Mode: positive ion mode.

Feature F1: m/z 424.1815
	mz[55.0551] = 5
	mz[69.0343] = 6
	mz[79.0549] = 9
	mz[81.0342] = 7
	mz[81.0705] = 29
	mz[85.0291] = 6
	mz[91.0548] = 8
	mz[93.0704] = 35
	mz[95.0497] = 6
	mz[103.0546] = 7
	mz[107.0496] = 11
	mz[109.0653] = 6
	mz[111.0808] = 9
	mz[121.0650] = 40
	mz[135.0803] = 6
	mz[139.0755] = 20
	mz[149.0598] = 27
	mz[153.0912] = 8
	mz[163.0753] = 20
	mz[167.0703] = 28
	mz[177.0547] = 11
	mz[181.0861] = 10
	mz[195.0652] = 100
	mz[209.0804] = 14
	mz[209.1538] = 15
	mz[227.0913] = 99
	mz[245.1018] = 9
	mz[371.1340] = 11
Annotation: Likely formula C17H26O11 ([M+NH4]+, ion C17H30NO11+). Likely class: Prenol lipids. CE 27.5.
Assigned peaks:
- 55.0551 C4H7+
- 69.0343 C4H5O+
- 79.0549 C6H7+
- 81.0342 C5H5O+
- 81.0705 C6H9+
- 85.0291 C4H5O2+
- 91.0548 C7H7+
- 93.0704 C7H9+
- 95.0497 C6H7O+
- 103.0546 C8H7+
- 107.0496 C7H7O+
- 109.0653 C7H9O+
- 111.0808 C7H11O+
- 121.0650 C8H9O+
- 135.0803 C9H11O+
- 139.0755 C8H11O2+
- 149.0598 C9H9O2+
- 153.0912 C9H13O2+
- 163.0753 C10H11O2+
- 167.0703 C9H11O3+
- 177.0547 C10H9O3+
- 181.0861 C10H13O3+
- 195.0652 C10H11O4+
- 209.0804 C11H13O4+
- 209.1538 C13H21O2+
- 227.0913 C11H15O5+
- 245.1018 C11H17O6+
- 371.1340 C17H23O9+ (loss of 2 H2O + NH3)

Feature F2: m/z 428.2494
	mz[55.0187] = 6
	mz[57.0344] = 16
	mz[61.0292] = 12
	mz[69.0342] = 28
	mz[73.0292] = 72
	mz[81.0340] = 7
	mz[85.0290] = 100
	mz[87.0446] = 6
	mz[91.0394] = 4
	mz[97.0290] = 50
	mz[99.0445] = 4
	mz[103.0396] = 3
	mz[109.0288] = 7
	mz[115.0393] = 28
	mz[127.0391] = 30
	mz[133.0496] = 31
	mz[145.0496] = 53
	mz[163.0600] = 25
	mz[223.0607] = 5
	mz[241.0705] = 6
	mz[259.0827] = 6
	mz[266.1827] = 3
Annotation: Likely formula C18H34O10 ([M+NH4]+, ion C18H38NO10+). Likely class: Fatty Acyls. CE 27.5.
Assigned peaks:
- 55.0187 C3H3O+
- 57.0344 C3H5O+
- 61.0292 C2H5O2+
- 69.0342 C4H5O+
- 73.0292 C3H5O2+
- 81.0340 C5H5O+
- 85.0290 C4H5O2+
- 87.0446 C4H7O2+
- 97.0290 C5H5O2+
- 99.0445 C5H7O2+
- 109.0288 C6H5O2+
- 115.0393 C5H7O3+
- 127.0391 C6H7O3+
- 133.0496 C5H9O4+
- 145.0496 C6H9O4+
- 163.0600 C6H11O5+
- 223.0607 C11H11O5+
Candidates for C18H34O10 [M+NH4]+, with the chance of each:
- CCCCCCCOC1OC(COC2OCC(O)C(O)C2O)C(O)C(O)C1O (in silico), p=20%
- other, p=80%

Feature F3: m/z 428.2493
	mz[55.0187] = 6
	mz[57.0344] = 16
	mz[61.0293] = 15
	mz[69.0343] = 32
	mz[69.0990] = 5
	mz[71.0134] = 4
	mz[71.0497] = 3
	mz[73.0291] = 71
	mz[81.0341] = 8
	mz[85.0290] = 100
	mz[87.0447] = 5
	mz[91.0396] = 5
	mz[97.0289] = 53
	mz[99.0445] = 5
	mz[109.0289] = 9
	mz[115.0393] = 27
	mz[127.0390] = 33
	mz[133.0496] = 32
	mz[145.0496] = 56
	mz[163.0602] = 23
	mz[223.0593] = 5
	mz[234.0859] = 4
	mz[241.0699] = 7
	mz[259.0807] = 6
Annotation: Likely formula C18H34O10 ([M+NH4]+, ion C18H38NO10+). Likely class: Fatty Acyls. CE 27.5.
Assigned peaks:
- 55.0187 C3H3O+
- 57.0344 C3H5O+
- 61.0293 C2H5O2+
- 69.0343 C4H5O+
- 71.0134 C3H3O2+
- 73.0291 C3H5O2+
- 81.0341 C5H5O+
- 85.0290 C4H5O2+
- 87.0447 C4H7O2+
- 91.0396 C3H7O3+
- 97.0289 C5H5O2+
- 99.0445 C5H7O2+
- 109.0289 C6H5O2+
- 115.0393 C5H7O3+
- 127.0390 C6H7O3+
- 133.0496 C5H9O4+
- 145.0496 C6H9O4+
- 163.0602 C6H11O5+
Candidates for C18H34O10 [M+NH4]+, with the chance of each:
- CCCCCCCOC1OC(COC2OCC(O)C(O)C2O)C(O)C(O)C1O (in silico), p=20%
- other, p=80%

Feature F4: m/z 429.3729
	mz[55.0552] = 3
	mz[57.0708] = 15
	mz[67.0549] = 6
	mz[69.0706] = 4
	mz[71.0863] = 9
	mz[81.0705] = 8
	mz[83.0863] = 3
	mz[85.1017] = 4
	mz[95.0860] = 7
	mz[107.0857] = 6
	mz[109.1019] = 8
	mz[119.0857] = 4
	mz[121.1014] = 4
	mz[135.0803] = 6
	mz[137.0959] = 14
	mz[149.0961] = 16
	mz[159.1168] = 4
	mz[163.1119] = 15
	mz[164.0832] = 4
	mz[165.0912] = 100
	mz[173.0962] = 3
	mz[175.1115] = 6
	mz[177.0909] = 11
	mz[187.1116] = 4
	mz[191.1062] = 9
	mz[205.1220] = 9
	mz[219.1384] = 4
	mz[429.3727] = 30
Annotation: Ion formula C29H49O2+; adduct and structure open. Likely class: Prenol lipids. CE 27.5.
Assigned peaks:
- 57.0708 C4H9+
- 67.0549 C5H7+
- 71.0863 C5H11+
- 81.0705 C6H9+
- 85.1017 C6H13+
- 95.0860 C7H11+
- 107.0857 C8H11+
- 109.1019 C8H13+
- 119.0857 C9H11+
- 121.1014 C9H13+
- 135.0803 C9H11O+
- 137.0959 C9H13O+
- 149.0961 C10H13O+
- 159.1168 C12H15+
- 163.1119 C11H15O+
- 165.0912 C10H13O2+
- 175.1115 C12H15O+
- 177.0909 C11H13O2+
- 187.1116 C13H15O+
- 191.1062 C12H15O2+
- 205.1220 C13H17O2+
- 429.3727 C29H49O2+ (precursor)
Candidates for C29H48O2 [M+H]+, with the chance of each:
- Cc1c(C)c2c(c(C)c1O)CCC(C)(C=CCC(C)CCCC(C)CCCC(C)C)O2, p=26%
- other, p=74%

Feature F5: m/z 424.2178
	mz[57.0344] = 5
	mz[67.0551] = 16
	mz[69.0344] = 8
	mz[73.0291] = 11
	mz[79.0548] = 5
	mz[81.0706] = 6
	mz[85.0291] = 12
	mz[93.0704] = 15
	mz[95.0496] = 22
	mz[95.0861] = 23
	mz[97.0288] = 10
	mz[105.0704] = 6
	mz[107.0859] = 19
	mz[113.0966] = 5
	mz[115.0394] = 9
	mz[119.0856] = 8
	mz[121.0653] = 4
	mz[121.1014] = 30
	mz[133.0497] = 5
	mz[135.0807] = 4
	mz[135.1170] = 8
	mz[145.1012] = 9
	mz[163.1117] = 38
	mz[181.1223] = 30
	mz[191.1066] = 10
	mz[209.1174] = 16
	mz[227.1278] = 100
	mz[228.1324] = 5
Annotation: Likely formula C18H30O10 ([M+NH4]+, ion C18H34NO10+). CE 27.5.
Assigned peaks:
- 57.0344 C3H5O+
- 67.0551 C5H7+
- 69.0344 C4H5O+
- 73.0291 C3H5O2+
- 79.0548 C6H7+
- 81.0706 C6H9+
- 85.0291 C4H5O2+
- 93.0704 C7H9+
- 95.0496 C6H7O+
- 95.0861 C7H11+
- 97.0288 C5H5O2+
- 105.0704 C8H9+
- 107.0859 C8H11+
- 113.0966 C7H13O+
- 115.0394 C5H7O3+
- 119.0856 C9H11+
- 121.0653 C8H9O+
- 121.1014 C9H13+
- 133.0497 C5H9O4+
- 135.0807 C9H11O+
- 135.1170 C10H15+
- 145.1012 C11H13+
- 163.1117 C11H15O+
- 181.1223 C11H17O2+
- 191.1066 C12H15O2+
- 209.1174 C12H17O3+
- 227.1278 C12H19O4+

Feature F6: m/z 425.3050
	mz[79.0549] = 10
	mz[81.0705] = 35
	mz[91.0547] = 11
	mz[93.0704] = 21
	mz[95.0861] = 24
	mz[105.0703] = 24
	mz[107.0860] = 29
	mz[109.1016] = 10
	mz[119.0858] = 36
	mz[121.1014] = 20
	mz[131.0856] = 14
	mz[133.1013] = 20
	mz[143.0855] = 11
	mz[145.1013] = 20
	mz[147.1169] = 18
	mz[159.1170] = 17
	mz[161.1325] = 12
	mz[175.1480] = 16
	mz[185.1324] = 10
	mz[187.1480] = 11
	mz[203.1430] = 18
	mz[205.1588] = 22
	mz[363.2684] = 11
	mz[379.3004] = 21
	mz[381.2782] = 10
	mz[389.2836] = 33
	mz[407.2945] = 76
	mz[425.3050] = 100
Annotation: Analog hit: 9-acetyl-17-hydroxy-10,14-dimethyl-20-oxahexacyclo[11.9.0.0<2,10>.0<4,9>.0<14, 19>.0<19,21>]docosane | CC(=O)C12CCCCC1CC1C3CC4OC45CC(O)CCC5(C)C3CCC12C | [M+H-H2O]+ | delta +56.0262 | +C3H4O. 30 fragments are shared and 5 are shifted. Ion formula C28H41O3+. The formula is firmer than the structure. CE 27.5.
Assigned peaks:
- 79.0549 C6H7+
- 81.0705 C6H9+
- 91.0547 C7H7+
- 93.0704 C7H9+
- 95.0861 C7H11+
- 105.0703 C8H9+
- 107.0860 C8H11+
- 109.1016 C8H13+
- 119.0858 C9H11+
- 121.1014 C9H13+
- 131.0856 C10H11+
- 133.1013 C10H13+
- 143.0855 C11H11+
- 145.1013 C11H13+
- 147.1169 C11H15+
- 159.1170 C12H15+
- 161.1325 C12H17+
- 175.1480 C13H19+
- 185.1324 C14H17+
- 187.1480 C14H19+
- 203.1430 C14H19O+
- 205.1588 C14H21O+
- 363.2684 C26H35O+ (loss of C2H6O2)
- 389.2836 C28H37O+ (loss of 2 H2O)
- 407.2945 C28H39O2+ (loss of H2O)
- 425.3050 C28H41O3+ (precursor)

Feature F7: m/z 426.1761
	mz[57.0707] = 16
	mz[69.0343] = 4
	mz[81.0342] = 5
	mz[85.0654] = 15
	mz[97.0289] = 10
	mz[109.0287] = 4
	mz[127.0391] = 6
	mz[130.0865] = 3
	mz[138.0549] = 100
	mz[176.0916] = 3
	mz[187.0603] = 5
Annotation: Ion formula C20H28NO9+; adduct and structure open. CE 27.5.
Assigned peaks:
- 57.0707 C4H9+
- 81.0342 C5H5O+
- 85.0654 C5H9O+
- 97.0289 C5H5O2+
- 109.0287 C6H5O2+
- 127.0391 C6H7O3+
- 138.0549 C7H8NO2+
- 187.0603 C8H11O5+

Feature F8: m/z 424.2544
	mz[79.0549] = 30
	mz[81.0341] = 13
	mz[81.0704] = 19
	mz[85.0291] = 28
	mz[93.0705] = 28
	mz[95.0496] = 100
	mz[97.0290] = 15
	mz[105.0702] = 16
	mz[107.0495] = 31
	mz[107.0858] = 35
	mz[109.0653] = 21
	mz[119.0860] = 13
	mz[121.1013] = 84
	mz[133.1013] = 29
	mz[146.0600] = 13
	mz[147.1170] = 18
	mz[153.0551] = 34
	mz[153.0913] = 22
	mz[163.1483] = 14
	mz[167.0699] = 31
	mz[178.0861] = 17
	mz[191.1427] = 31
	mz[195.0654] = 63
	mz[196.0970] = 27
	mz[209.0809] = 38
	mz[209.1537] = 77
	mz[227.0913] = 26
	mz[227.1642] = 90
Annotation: Ion formula C19H38NO9+; adduct and structure open. CE 27.5.
Assigned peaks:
- 79.0549 C6H7+
- 81.0341 C5H5O+
- 81.0704 C6H9+
- 85.0291 C4H5O2+
- 93.0705 C7H9+
- 95.0496 C6H7O+
- 97.0290 C5H5O2+
- 105.0702 C8H9+
- 107.0495 C7H7O+
- 107.0858 C8H11+
- 109.0653 C7H9O+
- 119.0860 C9H11+
- 121.1013 C9H13+
- 133.1013 C10H13+
- 147.1170 C11H15+
- 153.0551 C8H9O3+
- 153.0913 C9H13O2+
- 163.1483 C12H19+
- 167.0699 C9H11O3+
- 178.0861 C10H12NO2+
- 191.1427 C13H19O+
- 195.0654 C10H11O4+
- 196.0970 C10H14NO3+
- 209.0809 C11H13O4+
- 209.1537 C13H21O2+
- 227.0913 C11H15O5+
- 227.1642 C13H23O3+

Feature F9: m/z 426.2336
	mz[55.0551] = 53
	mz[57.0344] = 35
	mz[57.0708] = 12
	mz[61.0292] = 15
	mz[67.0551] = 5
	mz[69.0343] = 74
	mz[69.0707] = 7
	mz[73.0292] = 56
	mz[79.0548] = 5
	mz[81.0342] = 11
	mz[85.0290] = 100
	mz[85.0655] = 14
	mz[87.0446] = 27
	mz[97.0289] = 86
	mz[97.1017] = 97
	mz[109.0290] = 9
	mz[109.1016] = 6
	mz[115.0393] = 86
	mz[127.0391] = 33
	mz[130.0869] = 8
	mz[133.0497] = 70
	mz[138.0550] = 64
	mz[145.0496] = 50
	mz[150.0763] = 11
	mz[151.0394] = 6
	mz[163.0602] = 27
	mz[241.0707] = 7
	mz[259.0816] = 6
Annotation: Ion formula C18H36NO10+; adduct and structure open. Likely class: Fatty Acyls. CE 27.5.
Assigned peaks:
- 55.0551 C4H7+
- 57.0344 C3H5O+
- 57.0708 C4H9+
- 61.0292 C2H5O2+
- 67.0551 C5H7+
- 69.0343 C4H5O+
- 69.0707 C5H9+
- 73.0292 C3H5O2+
- 79.0548 C6H7+
- 81.0342 C5H5O+
- 85.0290 C4H5O2+
- 85.0655 C5H9O+
- 87.0446 C4H7O2+
- 97.0289 C5H5O2+
- 97.1017 C7H13+
- 109.0290 C6H5O2+
- 109.1016 C8H13+
- 115.0393 C5H7O3+
- 127.0391 C6H7O3+
- 133.0497 C5H9O4+
- 145.0496 C6H9O4+
- 150.0763 C5H12NO4+
- 151.0394 C8H7O3+
- 163.0602 C6H11O5+

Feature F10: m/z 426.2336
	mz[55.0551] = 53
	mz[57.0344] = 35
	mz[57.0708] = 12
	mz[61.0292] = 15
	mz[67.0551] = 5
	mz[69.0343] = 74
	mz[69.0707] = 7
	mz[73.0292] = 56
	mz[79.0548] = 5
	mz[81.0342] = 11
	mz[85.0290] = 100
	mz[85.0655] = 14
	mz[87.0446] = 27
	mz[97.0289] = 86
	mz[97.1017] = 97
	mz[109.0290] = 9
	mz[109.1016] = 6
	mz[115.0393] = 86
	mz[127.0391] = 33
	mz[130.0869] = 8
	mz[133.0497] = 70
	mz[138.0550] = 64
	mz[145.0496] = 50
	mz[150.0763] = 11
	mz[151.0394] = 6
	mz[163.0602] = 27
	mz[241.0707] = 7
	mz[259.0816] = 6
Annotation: Ion formula C18H36NO10+; adduct and structure open. Likely class: Fatty Acyls. CE 27.5.
Assigned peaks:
- 55.0551 C4H7+
- 57.0344 C3H5O+
- 57.0708 C4H9+
- 61.0292 C2H5O2+
- 67.0551 C5H7+
- 69.0343 C4H5O+
- 69.0707 C5H9+
- 73.0292 C3H5O2+
- 79.0548 C6H7+
- 81.0342 C5H5O+
- 85.0290 C4H5O2+
- 85.0655 C5H9O+
- 87.0446 C4H7O2+
- 97.0289 C5H5O2+
- 97.1017 C7H13+
- 109.0290 C6H5O2+
- 109.1016 C8H13+
- 115.0393 C5H7O3+
- 127.0391 C6H7O3+
- 133.0497 C5H9O4+
- 145.0496 C6H9O4+
- 150.0763 C5H12NO4+
- 151.0394 C8H7O3+
- 163.0602 C6H11O5+

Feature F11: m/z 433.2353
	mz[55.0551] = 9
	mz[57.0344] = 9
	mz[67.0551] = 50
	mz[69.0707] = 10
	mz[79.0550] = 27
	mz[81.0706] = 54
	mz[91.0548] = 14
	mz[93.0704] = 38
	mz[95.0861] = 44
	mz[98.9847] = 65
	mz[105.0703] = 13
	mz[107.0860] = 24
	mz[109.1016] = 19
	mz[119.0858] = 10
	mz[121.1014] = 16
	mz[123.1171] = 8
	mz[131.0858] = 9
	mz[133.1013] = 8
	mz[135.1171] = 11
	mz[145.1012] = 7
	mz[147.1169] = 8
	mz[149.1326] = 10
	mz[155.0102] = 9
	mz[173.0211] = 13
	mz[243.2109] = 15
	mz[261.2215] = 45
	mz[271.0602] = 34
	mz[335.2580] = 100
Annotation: Likely formula C21H37O7P ([M+H]+, ion C21H38O7P+). Likely class: Glycerophospholipids. CE 27.5.
Assigned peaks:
- 55.0551 C4H7+
- 57.0344 C3H5O+
- 67.0551 C5H7+
- 69.0707 C5H9+
- 79.0550 C6H7+
- 81.0706 C6H9+
- 91.0548 C7H7+
- 93.0704 C7H9+
- 95.0861 C7H11+
- 98.9847 H4O4P+
- 105.0703 C8H9+
- 107.0860 C8H11+
- 109.1016 C8H13+
- 119.0858 C9H11+
- 121.1014 C9H13+
- 123.1171 C9H15+
- 131.0858 C10H11+
- 133.1013 C10H13+
- 135.1171 C10H15+
- 145.1012 C11H13+
- 147.1169 C11H15+
- 149.1326 C11H17+
- 155.0102 C3H8O5P+
- 173.0211 C3H10O6P+
- 243.2109 C18H27+
- 261.2215 C18H29O+
- 335.2580 C21H35O3+ (loss of H3PO4)

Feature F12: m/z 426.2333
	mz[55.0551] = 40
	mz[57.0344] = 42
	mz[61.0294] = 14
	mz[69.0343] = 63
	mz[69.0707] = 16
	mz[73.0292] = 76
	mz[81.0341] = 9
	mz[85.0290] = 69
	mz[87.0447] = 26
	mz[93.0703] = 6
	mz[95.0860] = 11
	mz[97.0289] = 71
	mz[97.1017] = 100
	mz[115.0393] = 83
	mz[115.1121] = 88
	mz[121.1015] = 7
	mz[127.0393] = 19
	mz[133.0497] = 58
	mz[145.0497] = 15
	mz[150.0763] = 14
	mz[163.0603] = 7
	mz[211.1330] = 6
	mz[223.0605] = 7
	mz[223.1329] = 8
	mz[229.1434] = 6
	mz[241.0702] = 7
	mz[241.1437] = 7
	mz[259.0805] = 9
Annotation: Level 3: related to the [M+NH4]+ ion of 1-Octen-3-yl primeveroside, C=CC(CCCCC)OC1OC(COC2OCC(O)C(O)C2O)C(O)C(O)C1O, with -CH2 (-14.0157 Da). 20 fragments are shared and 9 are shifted. Ion C18H36NO10+, neutral C18H32O10. The formula is firmer than the structure. CE 27.5.
Assigned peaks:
- 55.0551 C4H7+
- 57.0344 C3H5O+
- 61.0294 C2H5O2+
- 69.0343 C4H5O+
- 69.0707 C5H9+
- 73.0292 C3H5O2+
- 81.0341 C5H5O+
- 85.0290 C4H5O2+
- 97.0289 C5H5O2+
- 97.1017 C7H13+
- 115.0393 C5H7O3+
- 127.0393 C6H7O3+
- 133.0497 C5H9O4+
- 145.0497 C6H9O4+
- 150.0763 C5H12NO4+
- 163.0603 C6H11O5+
- 211.1330 C12H19O3+
- 223.0605 C11H11O5+
- 223.1329 C13H19O3+
- 229.1434 C12H21O4+

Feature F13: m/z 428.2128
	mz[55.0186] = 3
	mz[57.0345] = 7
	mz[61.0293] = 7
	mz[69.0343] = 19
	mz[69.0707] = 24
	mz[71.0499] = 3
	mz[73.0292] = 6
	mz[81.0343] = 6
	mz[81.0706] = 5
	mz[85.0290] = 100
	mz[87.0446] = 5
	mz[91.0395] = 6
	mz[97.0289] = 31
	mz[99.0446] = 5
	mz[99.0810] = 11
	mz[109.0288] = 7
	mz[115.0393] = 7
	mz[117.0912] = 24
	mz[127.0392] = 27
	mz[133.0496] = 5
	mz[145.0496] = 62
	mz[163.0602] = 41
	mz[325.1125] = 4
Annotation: Likely formula C17H30O11 ([M+NH4]+, ion C17H34NO11+). Likely class: Fatty Acyls. CE 27.5.
Assigned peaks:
- 57.0345 C3H5O+
- 61.0293 C2H5O2+
- 69.0343 C4H5O+
- 69.0707 C5H9+
- 73.0292 C3H5O2+
- 81.0343 C5H5O+
- 81.0706 C6H9+
- 85.0290 C4H5O2+
- 87.0446 C4H7O2+
- 91.0395 C3H7O3+
- 97.0289 C5H5O2+
- 99.0446 C5H7O2+
- 99.0810 C6H11O+
- 109.0288 C6H5O2+
- 115.0393 C5H7O3+
- 117.0912 C6H13O2+
- 127.0392 C6H7O3+
- 133.0496 C5H9O4+
- 145.0496 C6H9O4+
- 163.0602 C6H11O5+
Candidates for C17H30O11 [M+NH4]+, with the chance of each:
- CC(C)=CCOC1OC(COC2OC(CO)C(O)C(O)C2O)C(O)C(O)C1O, p=35%
- Lentztrehalose B, CC(C)=CCOC1C(CO)OC(OC2OC(CO)C(O)C(O)C2O)C(O)C1O, p=3%
- other, p=62%

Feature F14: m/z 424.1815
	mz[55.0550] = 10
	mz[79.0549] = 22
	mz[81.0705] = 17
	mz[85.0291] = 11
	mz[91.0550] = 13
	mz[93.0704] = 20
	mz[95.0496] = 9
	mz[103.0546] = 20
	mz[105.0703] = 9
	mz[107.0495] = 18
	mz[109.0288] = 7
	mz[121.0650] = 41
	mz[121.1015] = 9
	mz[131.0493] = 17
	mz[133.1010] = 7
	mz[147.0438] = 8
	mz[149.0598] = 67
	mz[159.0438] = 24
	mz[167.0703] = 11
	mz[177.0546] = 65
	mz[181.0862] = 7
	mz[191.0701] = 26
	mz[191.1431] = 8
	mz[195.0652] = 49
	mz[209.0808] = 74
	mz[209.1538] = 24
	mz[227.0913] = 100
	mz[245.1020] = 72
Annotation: Likely formula C17H26O11 ([M+NH4]+, ion C17H30NO11+). Likely class: Prenol lipids. CE 27.5.
Assigned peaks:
- 55.0550 C4H7+
- 79.0549 C6H7+
- 81.0705 C6H9+
- 85.0291 C4H5O2+
- 91.0550 C7H7+
- 93.0704 C7H9+
- 95.0496 C6H7O+
- 103.0546 C8H7+
- 105.0703 C8H9+
- 107.0495 C7H7O+
- 109.0288 C6H5O2+
- 121.0650 C8H9O+
- 121.1015 C9H13+
- 131.0493 C9H7O+
- 133.1010 C10H13+
- 147.0438 C9H7O2+
- 149.0598 C9H9O2+
- 159.0438 C10H7O2+
- 167.0703 C9H11O3+
- 177.0546 C10H9O3+
- 181.0862 C10H13O3+
- 191.0701 C11H11O3+
- 191.1431 C13H19O+
- 195.0652 C10H11O4+
- 209.0808 C11H13O4+
- 209.1538 C13H21O2+
- 227.0913 C11H15O5+
- 245.1020 C11H17O6+
Candidates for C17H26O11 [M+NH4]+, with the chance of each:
- COC(=O)C1=COC(OC2OC(CO)C(O)C(O)C2O)C2C(CO)CC(O)C12, p=7%
- 10-Hydroxyloganin, COC(=O)C1=COC(OC2OC(CO)C(O)C(O)C2O)C2C1CC(O)C2CO, p=6%
- Splendoside, COC(=O)C1=COC(OC2OC(CO)C(O)C(O)C2O)C2C1CCC2(O)CO, p=5%
- COC(=O)C1=COCC2(O)C(C)C(OC3OC(CO)C(O)C(O)C3O)C(O)C12, p=3%
- other, p=79%

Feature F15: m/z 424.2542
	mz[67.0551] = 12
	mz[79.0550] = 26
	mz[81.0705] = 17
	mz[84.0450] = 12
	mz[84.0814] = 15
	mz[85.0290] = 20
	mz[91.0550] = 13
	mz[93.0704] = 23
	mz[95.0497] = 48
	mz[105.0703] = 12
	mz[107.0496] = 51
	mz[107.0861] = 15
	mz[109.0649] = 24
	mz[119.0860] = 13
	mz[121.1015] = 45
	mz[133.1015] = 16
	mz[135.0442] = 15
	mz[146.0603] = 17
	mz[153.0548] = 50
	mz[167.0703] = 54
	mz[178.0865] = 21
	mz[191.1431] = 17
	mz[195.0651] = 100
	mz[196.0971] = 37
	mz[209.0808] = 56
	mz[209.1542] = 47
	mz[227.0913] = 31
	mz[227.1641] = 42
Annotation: Ion formula C19H38NO9+; adduct and structure open. CE 27.5.
Assigned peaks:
- 67.0551 C5H7+
- 79.0550 C6H7+
- 81.0705 C6H9+
- 85.0290 C4H5O2+
- 91.0550 C7H7+
- 93.0704 C7H9+
- 95.0497 C6H7O+
- 105.0703 C8H9+
- 107.0496 C7H7O+
- 107.0861 C8H11+
- 109.0649 C7H9O+
- 119.0860 C9H11+
- 121.1015 C9H13+
- 133.1015 C10H13+
- 135.0442 C8H7O2+
- 153.0548 C8H9O3+
- 167.0703 C9H11O3+
- 178.0865 C10H12NO2+
- 191.1431 C13H19O+
- 195.0651 C10H11O4+
- 196.0971 C10H14NO3+
- 209.0808 C11H13O4+
- 209.1542 C13H21O2+
- 227.0913 C11H15O5+
- 227.1641 C13H23O3+

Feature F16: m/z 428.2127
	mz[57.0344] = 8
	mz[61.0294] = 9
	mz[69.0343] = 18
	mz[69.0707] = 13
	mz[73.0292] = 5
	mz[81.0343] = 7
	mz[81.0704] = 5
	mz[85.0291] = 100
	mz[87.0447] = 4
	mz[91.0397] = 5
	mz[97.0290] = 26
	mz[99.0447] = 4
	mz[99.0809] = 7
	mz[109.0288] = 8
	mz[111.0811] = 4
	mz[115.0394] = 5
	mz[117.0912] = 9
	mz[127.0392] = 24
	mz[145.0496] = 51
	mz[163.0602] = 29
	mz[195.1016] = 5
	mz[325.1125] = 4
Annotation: Likely formula C17H30O11 ([M+NH4]+, ion C17H34NO11+). Likely class: Fatty Acyls. CE 27.5.
Assigned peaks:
- 57.0344 C3H5O+
- 61.0294 C2H5O2+
- 69.0343 C4H5O+
- 69.0707 C5H9+
- 73.0292 C3H5O2+
- 81.0343 C5H5O+
- 81.0704 C6H9+
- 85.0291 C4H5O2+
- 91.0397 C3H7O3+
- 97.0290 C5H5O2+
- 99.0447 C5H7O2+
- 99.0809 C6H11O+
- 109.0288 C6H5O2+
- 111.0811 C7H11O+
- 115.0394 C5H7O3+
- 117.0912 C6H13O2+
- 127.0392 C6H7O3+
- 145.0496 C6H9O4+
- 163.0602 C6H11O5+
- 195.1016 C11H15O3+
Candidates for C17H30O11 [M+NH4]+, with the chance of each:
- CC(C)=CCOC1OC(COC2OC(CO)C(O)C(O)C2O)C(O)C(O)C1O, p=35%
- Lentztrehalose B, CC(C)=CCOC1C(CO)OC(OC2OC(CO)C(O)C(O)C2O)C(O)C1O, p=3%
- other, p=62%

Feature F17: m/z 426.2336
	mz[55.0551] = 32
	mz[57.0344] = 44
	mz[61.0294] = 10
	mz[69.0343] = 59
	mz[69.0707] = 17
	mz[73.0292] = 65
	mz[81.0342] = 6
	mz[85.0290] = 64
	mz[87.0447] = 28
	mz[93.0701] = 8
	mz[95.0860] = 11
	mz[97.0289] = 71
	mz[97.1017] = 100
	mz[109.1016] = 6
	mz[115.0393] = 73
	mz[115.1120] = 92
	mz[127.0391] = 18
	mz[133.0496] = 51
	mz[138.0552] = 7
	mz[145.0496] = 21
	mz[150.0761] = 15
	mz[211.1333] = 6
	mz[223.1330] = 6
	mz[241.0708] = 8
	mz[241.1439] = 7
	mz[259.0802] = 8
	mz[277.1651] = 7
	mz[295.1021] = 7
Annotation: Level 3: related to the [M+NH4]+ ion of 1-Octen-3-yl primeveroside, C=CC(CCCCC)OC1OC(COC2OCC(O)C(O)C2O)C(O)C(O)C1O, with -CH2 (-14.0157 Da). 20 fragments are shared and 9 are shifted. Likely C18H32O10, observed as [M+NH4]+. The scaffold is a hypothesis. CE 27.5.
Assigned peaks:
- 55.0551 C4H7+
- 57.0344 C3H5O+
- 61.0294 C2H5O2+
- 69.0343 C4H5O+
- 69.0707 C5H9+
- 73.0292 C3H5O2+
- 81.0342 C5H5O+
- 85.0290 C4H5O2+
- 97.0289 C5H5O2+
- 97.1017 C7H13+
- 115.0393 C5H7O3+
- 127.0391 C6H7O3+
- 133.0496 C5H9O4+
- 145.0496 C6H9O4+
- 150.0761 C5H12NO4+
- 211.1333 C12H19O3+
- 223.1330 C13H19O3+
- 295.1021 C11H19O9+

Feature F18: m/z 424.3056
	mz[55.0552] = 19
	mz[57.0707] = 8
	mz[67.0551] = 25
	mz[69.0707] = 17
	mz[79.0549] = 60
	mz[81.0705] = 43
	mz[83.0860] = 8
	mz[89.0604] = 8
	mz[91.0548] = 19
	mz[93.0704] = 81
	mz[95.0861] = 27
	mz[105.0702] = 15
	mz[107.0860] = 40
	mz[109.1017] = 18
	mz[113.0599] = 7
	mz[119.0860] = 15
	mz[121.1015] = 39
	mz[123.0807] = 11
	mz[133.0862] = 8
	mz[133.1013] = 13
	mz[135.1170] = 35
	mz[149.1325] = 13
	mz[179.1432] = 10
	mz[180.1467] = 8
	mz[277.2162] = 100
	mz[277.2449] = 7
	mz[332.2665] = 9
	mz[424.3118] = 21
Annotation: Ion formula C24H42NO5+; adduct and structure open. CE 27.5.
Assigned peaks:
- 55.0552 C4H7+
- 57.0707 C4H9+
- 67.0551 C5H7+
- 69.0707 C5H9+
- 79.0549 C6H7+
- 81.0705 C6H9+
- 83.0860 C6H11+
- 91.0548 C7H7+
- 93.0704 C7H9+
- 95.0861 C7H11+
- 105.0702 C8H9+
- 107.0860 C8H11+
- 109.1017 C8H13+
- 113.0599 C6H9O2+
- 119.0860 C9H11+
- 121.1015 C9H13+
- 123.0807 C8H11O+
- 133.1013 C10H13+
- 135.1170 C10H15+
- 149.1325 C11H17+
- 179.1432 C12H19O+
- 277.2162 C18H29O2+

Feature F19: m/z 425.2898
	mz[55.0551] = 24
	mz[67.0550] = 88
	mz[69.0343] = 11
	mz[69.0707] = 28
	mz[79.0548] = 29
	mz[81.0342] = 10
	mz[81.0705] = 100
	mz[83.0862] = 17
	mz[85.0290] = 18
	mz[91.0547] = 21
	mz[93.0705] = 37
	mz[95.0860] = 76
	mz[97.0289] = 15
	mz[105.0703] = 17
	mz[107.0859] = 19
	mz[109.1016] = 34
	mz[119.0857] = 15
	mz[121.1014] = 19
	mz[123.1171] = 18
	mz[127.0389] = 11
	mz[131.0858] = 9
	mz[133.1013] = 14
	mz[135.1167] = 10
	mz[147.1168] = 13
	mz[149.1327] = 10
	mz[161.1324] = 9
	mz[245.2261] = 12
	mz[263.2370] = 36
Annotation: Ion formula C24H41O6+; adduct and structure open. CE 27.5.
Assigned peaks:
- 55.0551 C4H7+
- 67.0550 C5H7+
- 69.0343 C4H5O+
- 69.0707 C5H9+
- 79.0548 C6H7+
- 81.0342 C5H5O+
- 81.0705 C6H9+
- 83.0862 C6H11+
- 85.0290 C4H5O2+
- 91.0547 C7H7+
- 93.0705 C7H9+
- 95.0860 C7H11+
- 97.0289 C5H5O2+
- 105.0703 C8H9+
- 107.0859 C8H11+
- 109.1016 C8H13+
- 119.0857 C9H11+
- 121.1014 C9H13+
- 123.1171 C9H15+
- 127.0389 C6H7O3+
- 131.0858 C10H11+
- 133.1013 C10H13+
- 135.1167 C10H15+
- 147.1168 C11H15+
- 149.1327 C11H17+
- 161.1324 C12H17+
- 245.2261 C18H29+
- 263.2370 C18H31O+

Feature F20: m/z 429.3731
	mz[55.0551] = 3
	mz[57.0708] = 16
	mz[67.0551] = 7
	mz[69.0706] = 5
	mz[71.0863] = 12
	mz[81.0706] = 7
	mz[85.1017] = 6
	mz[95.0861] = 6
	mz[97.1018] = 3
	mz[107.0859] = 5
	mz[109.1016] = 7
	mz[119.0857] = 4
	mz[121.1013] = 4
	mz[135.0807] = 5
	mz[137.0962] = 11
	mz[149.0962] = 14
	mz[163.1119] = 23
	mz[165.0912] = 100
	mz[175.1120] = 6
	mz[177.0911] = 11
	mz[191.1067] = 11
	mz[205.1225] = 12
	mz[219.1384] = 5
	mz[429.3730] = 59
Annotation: Ion formula C29H49O2+; adduct and structure open. Likely class: Prenol lipids. CE 27.5.
Assigned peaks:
- 57.0708 C4H9+
- 67.0551 C5H7+
- 69.0706 C5H9+
- 71.0863 C5H11+
- 81.0706 C6H9+
- 85.1017 C6H13+
- 95.0861 C7H11+
- 107.0859 C8H11+
- 109.1016 C8H13+
- 135.0807 C9H11O+
- 137.0962 C9H13O+
- 149.0962 C10H13O+
- 163.1119 C11H15O+
- 165.0912 C10H13O2+
- 175.1120 C12H15O+
- 177.0911 C11H13O2+
- 191.1067 C12H15O2+
- 205.1225 C13H17O2+
- 219.1384 C14H19O2+
- 429.3730 C29H49O2+ (precursor)
Candidates, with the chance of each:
- Cc1c(C)c2c(c(C)c1O)C=CC(C)(CCCC(C)CCCC(C)CCCC(C)C)O2 as [M+H]+, p=12%
- Tocopherylquinone, CC1=C(C)C(=O)C(CCC(C)(O)CCCC(C)CCCC(C)CCCC(C)C)=C(C)C1=O as [M+H-H2O]+, p=9%
- Cc1c(C)c2c(c(C)c1O)CCC(C)(CCCC(C)CCCC(C)CCCC(C)(C)O)O2 as [M+H-H2O]+, p=4%
- 13-hydroxy-alpha-tocopherol, Cc1c(C)c2c(c(C)c1O)CCC(C)(CCCC(C)CCCC(C)CCCC(C)CO)O2 as [M+H-H2O]+, p=3%
- other, p=72%
